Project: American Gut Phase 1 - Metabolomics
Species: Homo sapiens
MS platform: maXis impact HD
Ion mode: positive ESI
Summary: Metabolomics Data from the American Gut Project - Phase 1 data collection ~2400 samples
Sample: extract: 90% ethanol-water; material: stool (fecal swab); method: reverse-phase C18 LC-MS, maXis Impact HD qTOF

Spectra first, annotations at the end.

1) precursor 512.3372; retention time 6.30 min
89.060 (3), 121.100 (3), 127.146 (2), 133.085 (4), 135.119 (5), 154.052 (3), 163.149 (3), 165.089 (3), 177.127 (4), 188.106 (3), 203.180 (2), 218.083 (3), 227.198 (2), 236.093 (3), 323.274 (4, C24H35+), 324.276 (3), 341.285 (14, C24H37O+), 342.287 (4), 494.328 (100, C31H44NO4+ loss of H2O), 495.331 (30), 496.339 (4), 512.337 (12, C31H46NO5+ (precursor))
2) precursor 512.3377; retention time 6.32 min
89.058 (3), 119.086 (2), 121.100 (3), 133.085 (2), 135.118 (3), 136.040 (3), 147.117 (2), 149.134 (2), 154.049 (3), 177.126 (4), 218.084 (2), 236.090 (6, C12H14NO4+), 250.109 (3), 323.272 (8, C24H35+), 341.284 (15, C24H37O+), 342.287 (4), 494.327 (100, C31H44NO4+ loss of H2O), 495.330 (35), 496.335 (5), 512.338 (13, C31H46NO5+ (precursor))
3) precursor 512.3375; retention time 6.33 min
121.101 (2), 133.084 (3), 135.116 (3), 136.038 (2), 142.026 (2), 159.116 (3), 177.126 (5, C12H17O+), 218.080 (3), 236.090 (5, C12H14NO4+), 304.153 (2), 323.270 (8), 341.282 (17, C24H37O+), 342.290 (5), 494.327 (100, C31H44NO4+ loss of H2O), 495.329 (26), 496.331 (3), 512.334 (11, C31H46NO5+ (precursor))
4) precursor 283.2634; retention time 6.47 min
83.087 (34), 95.087 (26), 97.065 (27, C6H9O+), 97.103 (28), 109.102 (25), 111.117 (29, C8H15+), 121.100 (40, C9H13+), 123.119 (19), 125.098 (23), 135.117 (35, C10H15+), 139.111 (27, C9H15O+), 149.133 (34, C11H17+), 153.127 (33, C10H17O+), 167.142 (29, C11H19O+), 181.160 (24), 195.173 (37, C13H23O+ loss of C5H12O), 199.169 (20, C12H23O2+ loss of C6H12), 247.240 (100, C18H31+ loss of 2 H2O), 248.245 (25), 265.251 (72, C18H33O+ loss of H2O), 266.257 (21), 283.262 (29, C18H35O2+ (precursor))
5) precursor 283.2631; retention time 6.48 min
83.086 (24, C6H11+), 85.101 (27, C6H13+), 95.086 (17, C7H11+), 97.065 (18, C6H9O+), 97.102 (27), 107.086 (18, C8H11+), 121.102 (27, C9H13+), 125.096 (25, C8H13O+), 129.091 (18, C7H13O2+), 135.115 (24), 139.112 (24, C9H15O+), 149.133 (32, C11H17+), 153.126 (40, C10H17O+), 163.148 (23), 167.144 (33), 177.164 (24), 181.161 (29), 209.188 (19, C14H25O+ loss of C4H10O), 247.242 (100, C18H31+ loss of 2 H2O), 248.248 (15), 265.253 (97, C18H33O+ loss of H2O), 283.264 (17, C18H35O2+ (precursor))
6) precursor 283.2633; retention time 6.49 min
83.085 (34, C6H11+), 95.086 (21, C7H11+), 97.102 (33, C7H13+), 109.101 (18, C8H13+), 115.075 (16, C6H11O2+), 121.101 (22, C9H13+), 129.091 (16, C7H13O2+), 135.117 (30, C10H15+), 139.112 (28, C9H15O+), 149.132 (34, C11H17+), 153.127 (37, C10H17O+), 157.122 (25, C9H17O2+), 163.147 (20), 167.143 (20, C11H19O+), 177.163 (22), 181.158 (19, C12H21O+), 195.172 (21), 247.242 (72, C18H31+ loss of 2 H2O), 248.247 (24), 265.252 (100, C18H33O+ loss of H2O), 266.254 (23), 283.263 (17, C18H35O2+ (precursor))
7) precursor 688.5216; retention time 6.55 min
85.098 (1), 87.044 (3, C4H7O2+), 89.060 (25, C4H9O2+), 99.117 (2, C7H15+), 113.134 (2), 117.091 (2, C6H13O2+), 121.103 (1), 133.085 (18, C6H13O3+), 134.093 (3), 169.194 (4, C12H25+), 177.114 (6, C11H15NO+•), 213.223 (3), 221.140 (2), 337.180 (2), 394.268 (1), 503.308 (1, C22H47O12+), 627.468 (1, C32H67O11+ loss of C2H7NO), 671.498 (12), 672.494 (6), 685.447 (2), 686.415 (3), 688.523 (100, C34H74NO12+ (precursor))
8) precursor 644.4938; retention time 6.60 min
85.103 (3), 87.043 (1), 89.060 (17, C4H9O2+), 99.120 (2), 117.090 (5), 131.072 (2), 133.086 (21, C6H13O3+), 169.193 (2), 175.101 (1), 177.111 (12, C8H17O4+), 187.110 (1, C13H15O+), 221.139 (2, C10H21O5+), 255.184 (2), 257.248 (2, C16H33O2+), 301.271 (2, C18H37O3+), 309.188 (2, C14H29O7+), 459.281 (4, C20H43O11+), 627.467 (18, C32H67O11+ loss of NH3), 628.470 (9), 641.332 (2), 642.398 (2), 644.495 (100, C32H70NO11+ (precursor))
9) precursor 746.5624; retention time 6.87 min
85.101 (1, C6H13+), 89.060 (10, C4H9O2+), 99.116 (2, C7H15+), 113.132 (2, C8H17+), 125.130 (2), 133.087 (15, C6H13O3+), 135.119 (1), 141.165 (1), 177.112 (6, C8H17O4+), 183.211 (3, C13H27+), 255.231 (1, C16H31O2+), 265.173 (1), 271.258 (1), 315.303 (1, C23H39+), 611.377 (2), 671.418 (1), 727.930 (1), 729.534 (9, C37H77O13+ loss of NH3), 730.543 (6), 743.471 (2), 744.455 (2), 746.563 (100, C37H80NO13+ (precursor))
10) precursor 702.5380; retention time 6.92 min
85.101 (7, C6H13+), 86.104 (2), 87.044 (4, C4H7O2+), 89.060 (26, C4H9O2+), 99.118 (2), 111.114 (2), 113.133 (2, C8H17+), 115.078 (2), 117.093 (3), 133.087 (23), 177.112 (10, C8H17O4+), 178.116 (3), 183.215 (4), 221.145 (2), 229.150 (2), 315.292 (2), 503.306 (5, C22H47O12+), 685.509 (12, C35H73O12+ loss of NH3), 685.564 (2), 686.515 (4), 700.482 (2), 702.537 (100, C35H76NO12+ (precursor))
11) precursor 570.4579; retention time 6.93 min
89.059 (21, C4H9O2+), 90.063 (2), 99.118 (1), 113.132 (2), 117.091 (4, C6H13O2+), 127.152 (2), 133.086 (26, C6H13O3+), 177.111 (9, C8H17O4+), 178.114 (2), 183.211 (5, C13H27+), 221.138 (4, C10H21O5+), 227.238 (2), 255.232 (2, C16H31O2+), 265.163 (2), 271.265 (5), 309.195 (2), 315.288 (3), 371.226 (9, C16H35O9+), 553.431 (60, C29H61O9+ loss of NH3), 554.433 (16), 555.441 (4), 570.457 (100, C29H64NO9+ (precursor))
12) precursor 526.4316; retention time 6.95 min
85.101 (5, C6H13+), 89.060 (22), 97.099 (2), 113.131 (2), 117.089 (3), 133.086 (23), 134.091 (2), 177.112 (15), 183.210 (5, C13H27+), 221.138 (6), 271.263 (9, C17H35O2+), 283.178 (2), 315.288 (6), 327.200 (16, C14H31O8+), 421.354 (3), 465.375 (4, C25H53O7+ loss of C2H7NO), 509.406 (100, C27H57O8+ loss of NH3), 510.409 (32), 511.408 (4), 512.411 (2), 524.336 (4), 526.431 (92, C27H60NO8+ (precursor))
13) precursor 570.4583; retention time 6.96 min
85.102 (4, C6H13+), 89.060 (24, C4H9O2+), 90.062 (2), 95.084 (2), 113.131 (2), 117.089 (2), 133.086 (24, C6H13O3+), 135.103 (2), 177.114 (13, C11H15NO+•), 183.210 (3, C13H27+), 186.111 (1), 195.123 (1), 221.141 (2), 255.233 (2), 271.258 (4), 309.184 (2), 315.287 (3), 371.229 (9, C16H35O9+), 553.432 (59, C29H61O9+ loss of NH3), 554.438 (13), 555.448 (3), 570.458 (100, C29H64NO9+ (precursor))
14) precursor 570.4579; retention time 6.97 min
83.090 (1), 89.060 (24, C4H9O2+), 91.072 (2), 117.092 (3), 121.103 (2), 133.086 (19, C6H13O3+), 134.087 (2), 177.112 (14, C8H17O4+), 183.209 (2), 221.142 (3), 227.238 (2), 255.233 (3), 265.164 (3, C12H25O6+), 271.263 (5, C17H35O2+), 315.289 (5), 316.298 (3), 371.230 (8), 509.415 (2), 553.430 (59, C29H61O9+ loss of NH3), 554.431 (12), 555.443 (3), 570.458 (100, C29H64NO9+ (precursor))
15) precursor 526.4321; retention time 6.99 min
85.102 (6), 89.060 (38), 99.117 (4, C7H15+), 113.131 (5), 117.088 (3), 133.086 (37), 163.111 (3), 177.114 (18), 183.210 (4, C13H27+), 221.137 (6), 239.143 (5), 255.236 (4), 271.263 (10, C17H35O2+), 283.177 (3), 315.297 (7), 327.200 (20, C14H31O8+), 409.223 (5), 509.404 (100, C27H57O8+ loss of NH3), 510.407 (34), 511.408 (5), 523.326 (3), 526.430 (96, C27H60NO8+ (precursor))
16) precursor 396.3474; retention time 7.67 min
86.096 (47, C5H12N+), 87.101 (2), 132.101 (100, C6H14NO2+), 133.106 (6), 247.240 (2, C18H31+), 265.253 (4, C18H33O+), 350.340 (8, C23H44NO+ loss of CH2O2), 378.342 (3), 396.348 (35, C24H46NO3+ (precursor))
17) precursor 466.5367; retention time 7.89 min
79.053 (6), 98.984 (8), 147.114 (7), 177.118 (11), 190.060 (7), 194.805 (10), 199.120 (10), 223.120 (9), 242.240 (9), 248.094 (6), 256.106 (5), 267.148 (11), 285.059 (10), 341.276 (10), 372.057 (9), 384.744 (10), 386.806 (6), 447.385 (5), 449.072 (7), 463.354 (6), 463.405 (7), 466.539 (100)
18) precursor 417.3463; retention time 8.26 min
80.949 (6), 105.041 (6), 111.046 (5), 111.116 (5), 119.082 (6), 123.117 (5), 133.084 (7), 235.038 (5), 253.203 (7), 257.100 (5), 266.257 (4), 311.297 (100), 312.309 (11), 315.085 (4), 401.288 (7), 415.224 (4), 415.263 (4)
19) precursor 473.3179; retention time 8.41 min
98.981 (6), 172.839 (3), 173.194 (3), 174.015 (3), 249.067 (56, C13H14O3P+), 250.068 (8), 305.087 (6), 305.131 (46, C17H22O3P+), 306.129 (5), 359.230 (4), 361.194 (100, C21H30O3P+), 362.197 (24), 367.871 (5), 385.741 (4), 417.255 (60, C25H38O3P+ loss of C4H8), 418.259 (27), 433.061 (3), 433.300 (4), 435.362 (3), 471.268 (3), 471.325 (24), 473.318 (91, C29H46O3P+ (precursor))
20) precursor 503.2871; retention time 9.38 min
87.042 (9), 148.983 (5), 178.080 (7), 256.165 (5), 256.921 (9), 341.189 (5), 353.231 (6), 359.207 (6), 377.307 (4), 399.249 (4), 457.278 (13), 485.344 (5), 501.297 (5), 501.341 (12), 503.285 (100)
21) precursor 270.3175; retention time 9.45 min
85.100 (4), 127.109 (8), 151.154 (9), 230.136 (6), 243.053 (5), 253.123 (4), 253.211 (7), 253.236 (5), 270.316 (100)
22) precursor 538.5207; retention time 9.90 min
230.831 (7), 252.264 (9), 256.268 (17), 257.269 (7), 264.268 (76, C18H34N+), 265.274 (11), 282.075 (7), 282.277 (20), 283.269 (10), 284.269 (9), 300.311 (8), 478.998 (7), 479.325 (60), 480.326 (19), 494.219 (7), 502.502 (20), 520.509 (100, C34H66NO2+ loss of H2O), 521.362 (10), 521.512 (33), 522.495 (7), 536.596 (26), 538.528 (12)

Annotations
1 (512.3372): Ion C31H46NO5+, likely [M+H]+ of C31H45NO5; structure open. Class: Steroids and steroid derivatives.
Chance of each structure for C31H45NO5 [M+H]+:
CC(CCC(=O)Nc1ccc(O)c(C(=O)O)c1)C1CCC2C3CCC4CC(O)CCC4(C)C3CCC12C (in silico) (0.15)
CC(CCC(=O)Nc1ccc(O)c(C(=O)O)c1)C1CCC2C3C(O)CC4CCCCC4(C)C3CCC12C (0.03)
something else (0.82)
2 (512.3377): Ion C31H46NO5+, likely [M+H]+ of C31H45NO5; structure open.
Chance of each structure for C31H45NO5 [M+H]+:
CC(CCC(=O)Nc1ccc(O)c(C(=O)O)c1)C1CCC2C3CCC4CC(O)CCC4(C)C3CCC12C (in silico) (0.15)
CC(CCC(=O)Nc1ccc(O)c(C(=O)O)c1)C1CCC2C3C(O)CC4CCCCC4(C)C3CCC12C (0.03)
something else (0.82)
3 (512.3375): Ion C31H46NO5+, likely [M+H]+ of C31H45NO5; structure open.
Chance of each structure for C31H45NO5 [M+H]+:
CC(CCC(=O)Nc1ccc(O)c(C(=O)O)c1)C1CCC2C3CCC4CC(O)CCC4(C)C3CCC12C (in silico) (0.15)
CC(CCC(=O)Nc1ccc(O)c(C(=O)O)c1)C1CCC2C3C(O)CC4CCCCC4(C)C3CCC12C (0.03)
something else (0.82)
4 (283.2634): Ion formula C18H35O2+; adduct and structure open.
5 (283.2631): Ion formula C18H35O2+; adduct and structure open.
6 (283.2633): Ion formula C18H35O2+; adduct and structure open.
7 (688.5216): Ion formula C34H74NO12+; adduct and structure open.
8 (644.4938): Ion C32H70NO11+, likely [M+NH4]+ of C32H66O11; structure open.
Chance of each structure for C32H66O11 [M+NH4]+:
CCCCCCCCCCCCOCCOCCOCCOCCOCCOCCOCCOCCOCCOCCO (0.51)
something else (0.49)
9 (746.5624): Ion C37H80NO13+, likely [M+NH4]+ of C37H76O13; structure open.
Chance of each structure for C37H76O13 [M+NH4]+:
CCCCCCCCCCCCCOCCOCCOCCOCCOCCOCCOCCOCCOCCOCCOCCOCCO (0.34)
CC(C)CCCCCCCCCCOCCOCCOCCOCCOCCOCCOCCOCCOCCOCCOCCOCCO (0.06)
something else (0.60)
10 (702.5380): Ion formula C35H76NO12+; adduct and structure open.
11 (570.4579): Ion C29H64NO9+, likely [M+NH4]+ of C29H60O9; structure open.
Chance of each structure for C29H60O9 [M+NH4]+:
CCCCCCCCCCCCCOCCOCCOCCOCCOCCOCCOCCOCCO (0.33)
CC(C)CCCCCCCCCCOCCOCCOCCOCCOCCOCCOCCOCCO (0.07)
something else (0.60)
12 (526.4316): Ion C27H60NO8+, likely [M+NH4]+ of C27H56O8; structure open. Class: Organooxygen compounds.
Chance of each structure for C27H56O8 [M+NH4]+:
CCCCCCCCCCCCCOCCOCCOCCOCCOCCOCCOCCO (0.23)
CC(C)CCCCCCCCCCOCCOCCOCCOCCOCCOCCOCCO (0.16)
something else (0.61)
13 (570.4583): Ion formula C29H64NO9+; adduct and structure open.
14 (570.4579): Ion C29H64NO9+, likely [M+NH4]+ of C29H60O9; structure open. Class: Organooxygen compounds.
Chance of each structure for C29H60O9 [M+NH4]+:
CCCCCCCCCCCCCOCCOCCOCCOCCOCCOCCOCCOCCO (0.33)
CC(C)CCCCCCCCCCOCCOCCOCCOCCOCCOCCOCCOCCO (0.07)
something else (0.60)
15 (526.4321): Ion C27H60NO8+, likely [M+NH4]+ of C27H56O8; structure open.
Chance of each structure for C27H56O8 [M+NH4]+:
CCCCCCCCCCCCCOCCOCCOCCOCCOCCOCCOCCO (0.23)
CC(C)CCCCCCCCCCOCCOCCOCCOCCOCCOCCOCCO (0.16)
something else (0.61)
16 (396.3474): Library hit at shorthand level: FA 18:1 amide of leucine | C24H45NO3 | [M+H]+. Double-bond position and branching are not determined.
17 (466.5367): Unassigned.
18 (417.3463): No confident match or formula.
19 (473.3179): Ion C29H46O3P+, likely [M+H]+ of C29H45O3P; structure open.
Chance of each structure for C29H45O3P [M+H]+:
CC(C)(C)c1ccc(OP(C)(=O)Oc2ccc(C(C)(C)C)cc2C(C)(C)C)c(C(C)(C)C)c1 (0.25)
bis(2,4-ditert-butylphenyl) methyl phosphite, COP(Oc1ccc(C(C)(C)C)cc1C(C)(C)C)Oc1ccc(C(C)(C)C)cc1C(C)(C)C (0.14)
Cc1cc(C(C)(C)C)c(OP(O)Oc2ccc(C(C)(C)C)cc2C(C)(C)C)c(C(C)(C)C)c1 (0.11)
something else (0.50)
20 (503.2871): No confident match or formula.
21 (270.3175): Unassigned.
22 (538.5207): [M+H]+ of Cer 18:1;O2/16:0, C34H67NO3 (rule-based lipid annotation). Double-bond positions are not determined.
